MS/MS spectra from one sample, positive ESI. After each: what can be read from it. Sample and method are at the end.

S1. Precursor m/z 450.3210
productMz 76.0401; ab 21; label C2H6NO2+ / productMz 81.0706; ab 8; label C6H9+ / productMz 107.0856; ab 11; label C8H11+ / productMz 135.1168; ab 10; label C10H15+ / productMz 158.0812; ab 10; label C7H12NO3+ / productMz 215.1791; ab 16; label C16H23+ / productMz 321.2580; ab 22; label C24H33+ / productMz 339.2683; ab 32; label C24H35O+ / productMz 357.2788; ab 13 / productMz 414.3001; ab 100
Annotation: [M+H]+, C26H43NO5, C(CC(=O)NCC(=O)O)C(C)C1CCC2C3C(O)CC4CC(O)CCC4(C)C3CCC12C, Glycoursodeoxycholic acid [level 2] Alternative with the same formula: glycodeoxycholic acid (CC(CCC(=O)NCC(=O)O)C1CCC2C3CCC4CC(O)CCC4(C)C3CC(O)C12C). Belongs to Lipids and lipid-like molecules > Steroids and steroid derivatives. RT 5.1 min.

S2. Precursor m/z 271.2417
productMz 81.0705; ab 12; label C6H9+ / productMz 95.0860; ab 12; label C7H11+ / productMz 109.1015; ab 16; label C8H13+ / productMz 149.1325; ab 12; label C11H17+ / productMz 161.1325; ab 17; label C12H17+ / productMz 163.1481; ab 11; label C12H19+ / productMz 175.1480; ab 13; label C13H19+ / productMz 201.1637; ab 11; label C15H21+ / productMz 215.1795; ab 17; label C16H23+ / productMz 271.2419; ab 100; label C20H31+ precursor
Annotation: The ion is C20H31+. (p = 1.00). RT 5.2 min.

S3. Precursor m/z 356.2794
productMz 60.0816; ab 13; label C3H10N+ / productMz 69.0705; ab 5; label C5H9+ / productMz 83.0860; ab 5; label C6H11+ / productMz 85.0290; ab 100; label C4H5O2+ / productMz 97.1016; ab 11; label C7H13+ / productMz 111.1175; ab 3 / productMz 144.1018; ab 4 / productMz 177.1630; ab 3 / productMz 297.2056; ab 9 / productMz 356.2794; ab 56; label C20H38NO4+ precursor
Annotation: CAR 13:1, C20H37NO4, [M+H]+; acylcarnitine by its class-specific fragments. RT 5.3 min.

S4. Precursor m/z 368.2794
productMz 60.0815; ab 14; label C3H10N+ / productMz 67.0549; ab 3 / productMz 69.0706; ab 3 / productMz 81.0705; ab 5; label C6H9+ / productMz 85.0290; ab 100; label C4H5O2+ / productMz 95.0859; ab 4 / productMz 133.1013; ab 3 / productMz 144.1017; ab 3 / productMz 189.1636; ab 6; label C14H21+ / productMz 368.2796; ab 48; label C21H38NO4+ precursor
Annotation: acylcarnitine; CAR 14:2; C21H37NO4; [M+H]+. RT 5.3 min.

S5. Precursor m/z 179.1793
productMz 67.0549; ab 26; label C5H7+ / productMz 81.0705; ab 69; label C6H9+ / productMz 95.0860; ab 100; label C7H11+ / productMz 109.1015; ab 61; label C8H13+ / productMz 123.1170; ab 29; label C9H15+ / productMz 128.9510; ab 11 / productMz 137.1325; ab 8; label C10H17+ / productMz 146.9614; ab 14 / productMz 155.9745; ab 11 / productMz 179.1793; ab 24; label C13H23+ precursor
Annotation: The ion is C13H23+. (p = 1.00). RT 5.5 min.

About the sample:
Organism or sample type: Homo sapiens
Instrument: Q Exactive
Clinical group: Alzheimer's disease or chronic illness
Method: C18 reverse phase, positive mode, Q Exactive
Material: blood plasma
Extract: methanol-water (4:1)
Dataset: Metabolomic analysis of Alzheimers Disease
Tags: Alzheimer's, Plasma, CSF
Repository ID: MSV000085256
